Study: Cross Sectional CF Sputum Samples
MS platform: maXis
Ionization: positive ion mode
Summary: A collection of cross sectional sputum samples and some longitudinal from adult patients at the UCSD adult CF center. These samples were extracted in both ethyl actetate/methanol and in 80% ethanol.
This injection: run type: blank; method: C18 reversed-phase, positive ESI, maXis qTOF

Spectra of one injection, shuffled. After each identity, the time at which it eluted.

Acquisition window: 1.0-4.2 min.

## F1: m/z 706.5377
133.0865 11
158.8207 11
166.0996 9
183.1509 9
184.0720 100
184.9659 12
185.0903 11
206.8902 8
216.9267 11
218.9201 9
222.0747 8 C11H12NO4+
255.0490 9
255.2268 8
297.0053 8
305.9307 9
324.0489 8
343.2185 9
374.9085 12
399.2396 9
400.7304 10
575.4161 8
642.5128 9
Call: PC 30:0, C38H76NO8P, [M+H]+; phosphatidylcholine by its class-specific fragments. Only the total of carbons and double bonds is known. It comes off at 3.5 min.

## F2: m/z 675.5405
47.0291 10
98.9865 12
132.9969 9
135.0058 12
143.0183 9
147.0159 9
148.0154 8 C4H7NO3P+
177.0100 9
184.0740 100
205.0827 9
216.9217 9
221.0831 10
228.9671 9
254.8169 8
264.2704 11 C18H34N+
265.0756 9
273.9552 10
284.8032 9
325.1659 9
391.1891 9
466.4992 9 C31H64NO+
656.3923 9
Call: SM 32:1;O2, C37H75N2O6P, [M+H]+; sphingomyelin by its class-specific fragments. Sum composition; the individual chains are not resolved. It comes off at 3.0 min.

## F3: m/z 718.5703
97.1008 5 C7H13+
104.1082 6
106.0521 6
168.0495 6
184.0421 6
184.0737 100
185.0774 12
245.9032 6
280.1291 7 C11H23NO5P+
339.2817 6
340.0617 7
340.2884 8
352.1917 6
365.1380 8
365.9171 7
385.2512 6
414.2564 7
419.2520 8
477.0211 6
575.5772 7 C39H75O2+ loss of CH6NO5P
614.4709 7
637.9194 6
Call: Lipid: PC O-32:1 (C40H80NO7P, [M+H]+). Only the total of carbons and double bonds is known. It comes off at 1.6 min.

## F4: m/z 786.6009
86.0997 11
104.1043 9
124.0848 8
133.0888 8
147.0089 8
151.1519 7
155.0081 7
176.0726 10
184.0729 100
185.0800 14 C9H13O4+
218.9193 7
249.1657 8
265.1990 7 C13H29O5+
327.9468 8
365.1045 9
412.8423 7
413.8365 8
437.9896 8
444.8222 7
468.9978 8
505.1150 8
603.4984 8 C38H67O5+ loss of C6H18NO3P
Call: Level 3: PC 36:2 | C44H84NO8P | [M+H]+. It comes off at 3.6 min.

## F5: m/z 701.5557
81.0892 12
98.9812 9
109.1056 10
133.0885 9
148.0201 10
184.0733 100
196.0685 9
226.9485 12
243.9245 9
288.9780 9
312.3012 10
337.2740 18 C21H37O3+
339.2805 9
340.7840 8
364.2305 12
371.9535 9
384.2488 9 C17H39NO6P+
389.1704 9
410.7557 8
425.9084 10
446.7013 10
697.8463 9
Call: SM 34:2;O2, C39H77N2O6P, [M+H]+; sphingomyelin by its class-specific fragments. Only the total of carbons and double bonds is known. It comes off at 3.4 min.

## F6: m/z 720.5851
81.0285 4
84.9396 5
86.0941 4
93.9342 4
97.1008 4
105.1105 4
124.9985 4
175.0373 4
184.0741 100
185.0767 8
226.9532 5
285.0381 4
302.8090 4
350.9692 4
361.2701 4
415.2362 4
515.4557 4 C31H64O3P+
540.4728 14
541.4843 6
664.4694 14
665.4623 5
718.5466 4
Call: [M+H]+ of PC O-32:0, C40H82NO7P (rule-based lipid annotation). Sum composition; the individual chains are not resolved. It comes off at 2.7 min.
